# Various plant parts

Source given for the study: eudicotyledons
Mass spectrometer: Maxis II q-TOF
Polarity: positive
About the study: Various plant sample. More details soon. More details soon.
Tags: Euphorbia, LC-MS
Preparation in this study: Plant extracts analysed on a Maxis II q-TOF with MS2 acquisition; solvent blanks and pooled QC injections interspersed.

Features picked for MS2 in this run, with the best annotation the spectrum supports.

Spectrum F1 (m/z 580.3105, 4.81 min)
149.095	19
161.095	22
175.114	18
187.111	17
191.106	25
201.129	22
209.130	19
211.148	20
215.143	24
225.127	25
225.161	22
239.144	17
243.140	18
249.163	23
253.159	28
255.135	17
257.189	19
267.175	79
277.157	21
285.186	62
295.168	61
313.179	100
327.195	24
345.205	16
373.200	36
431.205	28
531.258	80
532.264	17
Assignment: Assigned ions: 531.258 C29H39O9+, 373.200 C22H29O5+, 313.179 C20H25O3+, 295.168 C20H23O2+, 285.186 C19H25O2+, 267.175 C19H23O+. Ion C30H46NO10+, likely [M+NH4]+ of C30H42O10; structure open. Estimated probability 0.96.

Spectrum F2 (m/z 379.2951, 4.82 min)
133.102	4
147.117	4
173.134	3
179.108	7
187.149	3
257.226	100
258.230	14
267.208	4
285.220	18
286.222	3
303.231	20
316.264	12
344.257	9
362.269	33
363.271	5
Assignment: Assigned ions: 362.269 C22H36NO3+, 257.226 C19H29+. Best ion formula, uncertain: C22H39N2O3+. Estimated probability 0.81.

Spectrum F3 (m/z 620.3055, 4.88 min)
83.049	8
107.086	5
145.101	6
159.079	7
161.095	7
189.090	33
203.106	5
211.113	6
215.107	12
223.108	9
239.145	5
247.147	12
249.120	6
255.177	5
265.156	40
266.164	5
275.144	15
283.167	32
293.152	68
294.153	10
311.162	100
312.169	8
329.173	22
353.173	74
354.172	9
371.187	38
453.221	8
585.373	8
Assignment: Main product ions: 353.173 C22H25O4+, 311.162 C20H23O3+. Ion C32H46NO11+, likely [M+NH4]+ of C32H42O11; structure open. Estimated probability 0.91.

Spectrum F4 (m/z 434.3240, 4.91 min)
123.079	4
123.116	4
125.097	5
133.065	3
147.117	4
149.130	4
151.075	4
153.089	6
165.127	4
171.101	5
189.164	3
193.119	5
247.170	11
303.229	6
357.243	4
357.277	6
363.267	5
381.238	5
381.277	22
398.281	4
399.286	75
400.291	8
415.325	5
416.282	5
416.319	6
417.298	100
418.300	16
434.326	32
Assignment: Peaks explained: 417.298 C26H41O4+, 399.286 C26H39O3+, 381.277 C26H37O2+. Ion C26H44NO4+, likely [M+NH4]+ of C26H40O4; structure open. Estimated probability 0.92.
Ranked candidates for C26H40O4 [M+NH4]+: 0.11 CC=C1C(=O)C2C(CCC3(C)C(C(C)CCC(=O)O)CCC23)C2(C)CCC(O)CC12; 0.03 CC1(C)C(=O)CCC2(C)C1CCC1(C)C2CCC2C(C(=O)CCC(=O)O)CCC21C (in silico); 0.86 something else

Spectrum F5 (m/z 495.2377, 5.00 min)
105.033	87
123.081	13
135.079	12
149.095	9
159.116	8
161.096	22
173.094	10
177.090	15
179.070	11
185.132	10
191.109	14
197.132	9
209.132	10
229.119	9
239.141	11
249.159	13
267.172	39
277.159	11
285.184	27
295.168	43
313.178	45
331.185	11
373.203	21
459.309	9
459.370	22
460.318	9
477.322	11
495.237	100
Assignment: Fragment formulas: 313.178 C20H25O3+, 295.168 C20H23O2+, 105.033 C7H5O+. The ion is C29H35O7+. Estimated probability 0.94.

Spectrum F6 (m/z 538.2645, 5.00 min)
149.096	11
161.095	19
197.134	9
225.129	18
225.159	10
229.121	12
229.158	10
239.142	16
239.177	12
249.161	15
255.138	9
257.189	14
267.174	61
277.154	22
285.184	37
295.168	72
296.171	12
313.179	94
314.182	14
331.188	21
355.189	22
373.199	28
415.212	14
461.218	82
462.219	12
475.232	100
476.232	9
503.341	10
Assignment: Assigned ions: 475.232 C26H35O8+, 313.179 C20H25O3+. The ion is C27H40NO10+. Estimated probability 0.98.

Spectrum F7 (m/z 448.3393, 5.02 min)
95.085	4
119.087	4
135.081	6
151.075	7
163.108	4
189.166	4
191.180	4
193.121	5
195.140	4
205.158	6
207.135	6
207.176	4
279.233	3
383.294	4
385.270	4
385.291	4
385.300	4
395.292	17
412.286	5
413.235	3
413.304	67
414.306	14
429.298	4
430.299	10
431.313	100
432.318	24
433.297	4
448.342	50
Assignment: Main product ions: 431.313 C27H43O4+, 413.304 C27H41O3+. Ion C27H46NO4+, likely [M+NH4]+ of C27H42O4; structure open. Estimated probability 0.96.

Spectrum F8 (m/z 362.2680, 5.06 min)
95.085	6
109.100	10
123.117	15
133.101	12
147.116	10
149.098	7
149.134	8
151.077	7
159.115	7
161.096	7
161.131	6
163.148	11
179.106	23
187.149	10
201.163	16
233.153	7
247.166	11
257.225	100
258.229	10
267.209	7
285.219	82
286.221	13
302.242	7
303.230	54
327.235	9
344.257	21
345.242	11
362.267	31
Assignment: The ion is C22H36NO3+. Estimated probability 0.98.

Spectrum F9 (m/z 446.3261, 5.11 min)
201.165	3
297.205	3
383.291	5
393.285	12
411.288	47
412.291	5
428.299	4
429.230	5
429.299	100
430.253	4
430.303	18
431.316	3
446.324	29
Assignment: Ion C27H44NO4+, likely [M+NH4]+ of C27H40O4; structure open. Estimated probability 0.92.

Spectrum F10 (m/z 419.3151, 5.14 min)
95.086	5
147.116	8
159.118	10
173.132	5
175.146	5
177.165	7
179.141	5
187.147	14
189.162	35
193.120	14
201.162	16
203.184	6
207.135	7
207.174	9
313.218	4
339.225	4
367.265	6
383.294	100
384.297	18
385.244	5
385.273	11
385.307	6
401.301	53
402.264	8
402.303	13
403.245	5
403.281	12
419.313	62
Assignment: Fragment formulas: 403.281 C25H39O4+, 401.301 C26H41O3+, 383.294 C26H39O2+, 201.162 C15H21+, 193.120 C12H17O2+, 187.147 C14H19+. Level 4: C26H43O4+.

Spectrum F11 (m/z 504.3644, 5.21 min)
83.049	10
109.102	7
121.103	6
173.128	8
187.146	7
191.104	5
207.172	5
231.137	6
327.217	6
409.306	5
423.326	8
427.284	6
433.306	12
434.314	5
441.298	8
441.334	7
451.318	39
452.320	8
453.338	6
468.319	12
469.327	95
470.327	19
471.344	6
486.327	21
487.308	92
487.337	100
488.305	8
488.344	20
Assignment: Ion C30H50NO5+, likely [M+NH4]+ of C30H46O5; structure open. Estimated probability 0.91.

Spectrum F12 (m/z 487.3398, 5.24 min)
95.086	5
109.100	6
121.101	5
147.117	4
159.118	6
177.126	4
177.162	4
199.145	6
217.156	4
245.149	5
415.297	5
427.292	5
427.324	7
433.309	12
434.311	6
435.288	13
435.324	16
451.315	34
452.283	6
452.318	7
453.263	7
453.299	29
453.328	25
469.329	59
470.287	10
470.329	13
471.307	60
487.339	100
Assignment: Fragments: 471.307 C29H43O5+, 469.329 C30H45O4+, 451.315 C30H43O3+. The ion is C30H47O5+. Estimated probability 0.94.

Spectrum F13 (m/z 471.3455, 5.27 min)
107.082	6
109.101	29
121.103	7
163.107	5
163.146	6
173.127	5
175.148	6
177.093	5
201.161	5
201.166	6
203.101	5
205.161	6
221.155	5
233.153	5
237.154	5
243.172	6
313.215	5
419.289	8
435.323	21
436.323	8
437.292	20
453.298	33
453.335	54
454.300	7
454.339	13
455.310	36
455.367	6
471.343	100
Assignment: The ion is C30H47O4+. Estimated probability 0.92.

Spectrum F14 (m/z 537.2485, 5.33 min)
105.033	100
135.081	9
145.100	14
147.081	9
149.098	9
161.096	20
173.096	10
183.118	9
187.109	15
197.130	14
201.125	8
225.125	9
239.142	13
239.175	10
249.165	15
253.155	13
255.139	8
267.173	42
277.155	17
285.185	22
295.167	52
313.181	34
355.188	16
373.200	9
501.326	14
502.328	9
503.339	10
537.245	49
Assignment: The ion is C31H37O8+. Estimated probability 0.98.

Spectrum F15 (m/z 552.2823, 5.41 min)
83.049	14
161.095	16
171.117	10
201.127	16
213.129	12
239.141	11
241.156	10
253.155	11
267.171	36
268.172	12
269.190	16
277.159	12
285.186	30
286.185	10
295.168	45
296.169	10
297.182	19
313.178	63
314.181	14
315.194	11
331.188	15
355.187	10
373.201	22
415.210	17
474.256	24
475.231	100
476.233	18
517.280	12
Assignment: Ion C28H42NO10+, likely [M+NH4]+ of C28H38O10; structure open. Estimated probability 0.95.
Ranked candidates for C28H38O10 [M+NH4]+: 0.18 C=C1C(OC(C)=O)CC(=O)C(C)(C)C=CC(C)C(=O)C2(OC(C)=O)CC(C)C(OC(C)=O)C2C1OC(C)=O; 0.07 CC(=O)OC1C(=O)C(C)=CC23OC2(CC(C)C3OC(C)=O)C(OC(C)=O)C(C)C(OC(C)=O)C2C1C2(C)C; 0.05 CC(=O)OC1C(C)=CC23OC2(CC(C)C3=O)C(OC(C)=O)C(C)C(OC(C)=O)C2C(C1OC(C)=O)C2(C)C; 0.04 CC(=O)OC1C(C)=CC23OC2(CC(C)C3OC(C)=O)C(=O)C(C)C(OC(C)=O)C2C(C1OC(C)=O)C2(C)C; 0.66 something else

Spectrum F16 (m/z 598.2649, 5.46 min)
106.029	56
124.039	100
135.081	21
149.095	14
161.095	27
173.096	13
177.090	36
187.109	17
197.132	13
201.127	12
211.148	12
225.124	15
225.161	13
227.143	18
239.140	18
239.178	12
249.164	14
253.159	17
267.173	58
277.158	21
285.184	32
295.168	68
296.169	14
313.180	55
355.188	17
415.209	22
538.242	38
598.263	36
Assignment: Ion C32H40NO10+, likely [M+H]+ of C32H39NO10; structure open. Estimated probability 0.97.

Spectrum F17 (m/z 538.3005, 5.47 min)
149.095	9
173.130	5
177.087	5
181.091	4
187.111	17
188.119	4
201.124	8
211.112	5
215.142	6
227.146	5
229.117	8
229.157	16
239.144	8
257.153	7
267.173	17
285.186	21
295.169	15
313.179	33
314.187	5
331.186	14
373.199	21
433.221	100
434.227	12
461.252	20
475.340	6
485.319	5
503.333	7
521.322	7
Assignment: Ion C28H44NO9+, likely [M+NH4]+ of C28H40O9; structure open. Estimated probability 0.96.

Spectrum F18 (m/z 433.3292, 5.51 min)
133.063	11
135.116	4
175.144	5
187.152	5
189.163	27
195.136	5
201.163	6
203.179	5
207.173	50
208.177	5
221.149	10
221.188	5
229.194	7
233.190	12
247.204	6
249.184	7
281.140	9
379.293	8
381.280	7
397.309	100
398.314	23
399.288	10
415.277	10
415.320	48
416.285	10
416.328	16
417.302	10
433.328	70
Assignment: The ion is C27H45O4+. Estimated probability 0.96.

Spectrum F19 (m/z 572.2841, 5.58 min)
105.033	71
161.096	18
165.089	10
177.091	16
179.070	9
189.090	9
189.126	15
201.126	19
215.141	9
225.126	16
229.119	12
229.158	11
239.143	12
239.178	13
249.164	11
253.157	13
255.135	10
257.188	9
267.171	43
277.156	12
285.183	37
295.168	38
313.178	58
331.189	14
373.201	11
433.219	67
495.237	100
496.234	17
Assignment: Fragment formulas: 495.237 C29H35O7+, 433.219 C24H33O7+, 313.178 C20H25O3+, 295.168 C20H23O2+, 267.171 C19H23O+, 105.033 C7H5O+. Ion C31H42NO9+, likely [M+NH4]+ of C31H38O9; structure open. Estimated probability 0.93.

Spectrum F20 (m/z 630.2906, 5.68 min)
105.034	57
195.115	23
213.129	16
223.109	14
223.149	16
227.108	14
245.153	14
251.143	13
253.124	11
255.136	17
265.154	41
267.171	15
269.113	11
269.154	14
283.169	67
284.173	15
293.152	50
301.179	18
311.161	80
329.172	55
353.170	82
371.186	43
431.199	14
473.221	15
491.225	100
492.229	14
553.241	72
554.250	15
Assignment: Fragments: 491.225 C26H35O9+, 353.170 C22H25O4+, 311.161 C20H23O3+. The ion is C33H44NO11+. Estimated probability 0.99.

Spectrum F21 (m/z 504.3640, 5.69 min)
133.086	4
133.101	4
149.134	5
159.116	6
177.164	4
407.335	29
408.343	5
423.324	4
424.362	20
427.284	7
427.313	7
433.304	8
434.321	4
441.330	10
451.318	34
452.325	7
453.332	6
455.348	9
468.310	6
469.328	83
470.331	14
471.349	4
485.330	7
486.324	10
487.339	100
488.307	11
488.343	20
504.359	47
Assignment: The ion is C30H50NO5+. Estimated probability 0.99.

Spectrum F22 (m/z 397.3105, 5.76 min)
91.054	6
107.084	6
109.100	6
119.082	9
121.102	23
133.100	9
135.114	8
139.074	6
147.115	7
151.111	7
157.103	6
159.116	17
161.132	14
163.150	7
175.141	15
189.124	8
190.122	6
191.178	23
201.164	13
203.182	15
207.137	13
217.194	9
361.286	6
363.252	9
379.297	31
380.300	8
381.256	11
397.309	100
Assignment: Fragment formulas: 379.297 C27H39O+, 159.116 C12H15+. The ion is C27H41O2+. Estimated probability 0.94.
